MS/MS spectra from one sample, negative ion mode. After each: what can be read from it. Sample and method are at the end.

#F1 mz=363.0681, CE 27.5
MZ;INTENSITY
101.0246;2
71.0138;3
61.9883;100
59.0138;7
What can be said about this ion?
The ion is best explained as C12H15N2O11-.

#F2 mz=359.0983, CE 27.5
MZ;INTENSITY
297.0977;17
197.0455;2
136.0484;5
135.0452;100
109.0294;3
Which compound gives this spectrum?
C15H19O10-; most likely C15H20O10 as [M-H]-. No structure assigned. Likely class: Organooxygen compounds.

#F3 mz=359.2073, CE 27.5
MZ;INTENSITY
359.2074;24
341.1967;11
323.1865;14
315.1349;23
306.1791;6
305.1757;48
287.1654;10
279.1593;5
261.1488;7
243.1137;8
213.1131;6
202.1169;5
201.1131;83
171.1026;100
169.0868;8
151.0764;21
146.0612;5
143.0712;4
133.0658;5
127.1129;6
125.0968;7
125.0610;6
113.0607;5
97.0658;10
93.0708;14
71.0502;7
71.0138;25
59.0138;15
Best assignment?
C18H31O7-; most likely C18H32O7 as [M-H]-. No structure assigned. Likely class: Fatty Acyls.

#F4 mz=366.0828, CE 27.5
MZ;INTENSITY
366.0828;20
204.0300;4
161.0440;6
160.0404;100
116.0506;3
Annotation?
Fragment formulas: 204.0300 C10H6NO4-, 160.0404 C9H6NO2-. C16H16NO9-; most likely C16H17NO9 as [M-H]-. No structure assigned.
Possible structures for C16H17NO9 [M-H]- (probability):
0.35 Xanthurenate-8-O-glucoside, O=C(O)c1cc(O)c2cccc(OC3OC(CO)C(O)C(O)C3O)c2n1
0.16 Zeanoside B, O=C(O)c1cc(=O)[nH]c2c(OC3OC(CO)C(O)C(O)C3O)cccc12
0.03 O=C(O)c1cc(OC2OC(CO)C(O)C(O)C2O)nc2c(O)cccc12 (in silico)
0.46 not listed

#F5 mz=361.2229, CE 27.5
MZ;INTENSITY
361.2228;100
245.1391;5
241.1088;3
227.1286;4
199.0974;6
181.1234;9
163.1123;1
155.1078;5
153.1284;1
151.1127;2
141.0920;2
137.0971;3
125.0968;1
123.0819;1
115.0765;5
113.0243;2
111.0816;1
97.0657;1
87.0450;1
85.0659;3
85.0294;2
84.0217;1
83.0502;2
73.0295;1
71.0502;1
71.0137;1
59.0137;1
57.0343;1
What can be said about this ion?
Fragments: 199.0974 C10H15O4-, 181.1234 C11H17O2-. Ion formula C18H33O7-; adduct and structure open.

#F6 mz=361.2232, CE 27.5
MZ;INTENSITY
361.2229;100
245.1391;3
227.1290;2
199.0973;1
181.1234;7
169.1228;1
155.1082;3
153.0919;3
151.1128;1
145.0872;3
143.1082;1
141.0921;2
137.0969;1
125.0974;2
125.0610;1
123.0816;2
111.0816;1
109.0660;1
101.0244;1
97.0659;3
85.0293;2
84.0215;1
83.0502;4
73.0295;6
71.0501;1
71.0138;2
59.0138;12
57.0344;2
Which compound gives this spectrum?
Peaks explained: 181.1234 C11H17O2-, 83.0502 C5H7O-, 73.0295 C3H5O2-, 59.0138 C2H3O2-. Ion formula C18H33O7-; adduct and structure open.

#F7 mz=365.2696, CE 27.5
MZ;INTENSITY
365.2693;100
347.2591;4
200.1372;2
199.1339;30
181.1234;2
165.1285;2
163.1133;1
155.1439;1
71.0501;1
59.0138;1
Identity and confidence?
C22H37O4-; most likely C22H38O4 as [M-H]-. No structure assigned.
Possible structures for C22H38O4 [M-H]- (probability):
0.15 CCCCCc1oc(C(O)CCCCCCCCCC(=O)O)c(C)c1C (in silico)
0.03 CCCCC(CC)C(O)C=CC1CCC(=O)C1CCCCCCC(=O)O
0.82 not listed

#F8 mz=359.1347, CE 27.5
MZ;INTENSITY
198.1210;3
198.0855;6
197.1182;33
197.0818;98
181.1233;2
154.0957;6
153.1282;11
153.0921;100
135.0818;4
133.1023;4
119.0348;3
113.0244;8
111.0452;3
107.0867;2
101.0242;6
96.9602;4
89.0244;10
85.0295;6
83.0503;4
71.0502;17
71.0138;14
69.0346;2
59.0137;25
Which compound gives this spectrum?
C16H23O9-; most likely C16H24O9 as [M-H]-. No structure assigned.

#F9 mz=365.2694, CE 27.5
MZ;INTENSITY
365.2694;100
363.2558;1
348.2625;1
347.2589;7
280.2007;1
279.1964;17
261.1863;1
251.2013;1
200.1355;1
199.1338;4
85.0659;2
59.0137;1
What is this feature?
C22H37O4-; most likely C22H38O4 as [M-H]-. No structure assigned.
Possible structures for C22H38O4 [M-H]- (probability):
0.09 CCCCC(O)c1oc(CCCCCCCCCCC(=O)O)c(C)c1C (in silico)
0.06 CC(C)=CCCC(C)(O)CCC1CCC(=O)C1CCCCCCC(=O)O
0.85 not listed

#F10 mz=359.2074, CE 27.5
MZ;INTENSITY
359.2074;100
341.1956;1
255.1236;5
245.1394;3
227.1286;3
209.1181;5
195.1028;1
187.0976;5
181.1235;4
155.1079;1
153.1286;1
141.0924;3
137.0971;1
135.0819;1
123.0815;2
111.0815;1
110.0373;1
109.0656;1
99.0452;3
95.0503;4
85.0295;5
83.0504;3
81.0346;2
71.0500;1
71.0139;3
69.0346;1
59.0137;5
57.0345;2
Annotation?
C18H31O7-; most likely C18H32O7 as [M-H]-. No structure assigned.

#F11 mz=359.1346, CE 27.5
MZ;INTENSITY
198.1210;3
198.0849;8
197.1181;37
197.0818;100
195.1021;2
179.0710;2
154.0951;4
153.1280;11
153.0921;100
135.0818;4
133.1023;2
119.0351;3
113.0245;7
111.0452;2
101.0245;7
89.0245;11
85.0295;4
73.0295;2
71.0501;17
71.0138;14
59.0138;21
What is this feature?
Peaks explained: 197.1181 C11H17O3-, 197.0818 C10H13O4-, 153.0921 C9H13O2-, 71.0501 C4H7O-, 71.0138 C3H3O2-, 59.0138 C2H3O2-. C16H23O9-; most likely C16H24O9 as [M-H]-. No structure assigned.

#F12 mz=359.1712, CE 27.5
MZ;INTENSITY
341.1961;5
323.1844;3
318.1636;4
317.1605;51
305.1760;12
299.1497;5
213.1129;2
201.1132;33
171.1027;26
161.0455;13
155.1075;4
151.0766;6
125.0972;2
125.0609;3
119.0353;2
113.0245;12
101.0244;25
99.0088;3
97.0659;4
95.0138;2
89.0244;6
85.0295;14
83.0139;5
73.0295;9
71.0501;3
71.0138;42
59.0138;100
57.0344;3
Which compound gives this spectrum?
C17H27O8-; most likely C17H28O8 as [M-H]-. No structure assigned.

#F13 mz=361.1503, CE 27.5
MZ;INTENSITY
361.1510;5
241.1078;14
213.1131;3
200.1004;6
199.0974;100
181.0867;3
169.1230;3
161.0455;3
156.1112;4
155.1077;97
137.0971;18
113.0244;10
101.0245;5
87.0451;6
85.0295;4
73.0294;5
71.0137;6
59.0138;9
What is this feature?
C16H25O9-; most likely C16H26O9 as [M-H]-. No structure assigned.
Possible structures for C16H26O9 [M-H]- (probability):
0.07 CC(=CCCC(C)CC(=O)O)C(=O)OC1OC(CO)C(O)C(O)C1O (in silico)
0.03 CC(CC=CCC(C)C(=O)OC1OC(CO)C(O)C(O)C1O)C(=O)O (in silico)
0.90 not listed

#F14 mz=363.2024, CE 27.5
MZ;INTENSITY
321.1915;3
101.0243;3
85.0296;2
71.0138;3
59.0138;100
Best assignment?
Ion formula C17H31O8-; adduct and structure open.

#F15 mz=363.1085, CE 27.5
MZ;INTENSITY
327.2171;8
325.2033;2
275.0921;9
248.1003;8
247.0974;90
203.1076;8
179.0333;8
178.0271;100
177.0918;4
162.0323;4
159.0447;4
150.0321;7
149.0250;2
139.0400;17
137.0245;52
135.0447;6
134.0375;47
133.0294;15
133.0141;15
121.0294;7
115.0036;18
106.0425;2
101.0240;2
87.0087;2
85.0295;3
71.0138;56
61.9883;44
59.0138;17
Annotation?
Peaks explained: 247.0974 C14H15O4-, 137.0245 C7H5O3-, 71.0138 C3H3O2-. Ion formula C18H19O8-; adduct and structure open.

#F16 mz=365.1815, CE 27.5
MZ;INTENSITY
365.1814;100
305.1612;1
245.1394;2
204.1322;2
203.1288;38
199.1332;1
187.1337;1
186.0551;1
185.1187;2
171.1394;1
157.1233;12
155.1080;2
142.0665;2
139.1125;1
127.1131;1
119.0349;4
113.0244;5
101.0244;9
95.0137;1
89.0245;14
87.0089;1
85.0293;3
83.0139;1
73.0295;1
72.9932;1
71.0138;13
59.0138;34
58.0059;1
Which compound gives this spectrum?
C16H29O9-; most likely C16H30O9 as [M-H]-. No structure assigned.

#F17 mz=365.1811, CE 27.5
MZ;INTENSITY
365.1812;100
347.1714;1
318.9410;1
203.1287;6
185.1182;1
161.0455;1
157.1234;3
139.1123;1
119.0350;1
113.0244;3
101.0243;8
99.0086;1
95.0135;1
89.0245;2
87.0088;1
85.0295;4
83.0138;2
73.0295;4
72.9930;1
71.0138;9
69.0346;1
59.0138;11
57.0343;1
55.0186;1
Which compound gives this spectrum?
Peaks explained: 101.0243 C4H5O3-, 71.0138 C3H3O2-, 59.0138 C2H3O2-. Ion formula C16H29O9-; adduct and structure open.

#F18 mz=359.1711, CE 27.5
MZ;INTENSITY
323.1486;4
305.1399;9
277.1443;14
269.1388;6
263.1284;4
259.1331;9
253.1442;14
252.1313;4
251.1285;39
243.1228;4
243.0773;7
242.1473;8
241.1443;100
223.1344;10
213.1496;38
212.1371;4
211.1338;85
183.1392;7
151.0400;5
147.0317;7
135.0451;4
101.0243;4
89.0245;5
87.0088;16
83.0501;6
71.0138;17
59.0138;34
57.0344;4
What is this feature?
Peaks explained: 241.1443 C13H21O4-, 213.1496 C12H21O3-, 211.1338 C12H19O3-, 59.0138 C2H3O2-. C17H27O8-; most likely C17H28O8 as [M-H]-. No structure assigned.

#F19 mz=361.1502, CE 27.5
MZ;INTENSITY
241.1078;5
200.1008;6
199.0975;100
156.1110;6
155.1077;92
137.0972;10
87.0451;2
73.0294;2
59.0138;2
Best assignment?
Peaks explained: 199.0975 C10H15O4-, 155.1077 C9H15O2-, 137.0972 C9H13O-. C16H25O9-; most likely C16H26O9 as [M-H]-. No structure assigned.
Possible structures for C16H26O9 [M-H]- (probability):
0.07 CC(=CCCC(C)CC(=O)O)C(=O)OC1OC(CO)C(O)C(O)C1O (in silico)
0.03 CC(CC=CCC(C)C(=O)OC1OC(CO)C(O)C(O)C1O)C(=O)O (in silico)
0.90 not listed

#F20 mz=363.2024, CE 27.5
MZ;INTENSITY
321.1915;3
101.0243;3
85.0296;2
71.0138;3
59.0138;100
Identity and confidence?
Ion formula C17H31O8-; adduct and structure open.

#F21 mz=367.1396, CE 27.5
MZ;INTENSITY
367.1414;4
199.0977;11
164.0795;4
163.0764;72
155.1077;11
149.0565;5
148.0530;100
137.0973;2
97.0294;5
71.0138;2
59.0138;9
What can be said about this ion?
C18H23O8-; most likely C18H24O8 as [M-H]-. No structure assigned.

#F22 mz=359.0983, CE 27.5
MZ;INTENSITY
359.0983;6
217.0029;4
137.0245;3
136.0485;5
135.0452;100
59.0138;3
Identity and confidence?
C15H19O10-; most likely C15H20O10 as [M-H]-. No structure assigned.

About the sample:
Study organism: Boehmeria nivea
Acquired on: Q Exactive
Title: Reference metabolome of Boehmeria nivea, several tissues, redundant spectra removed
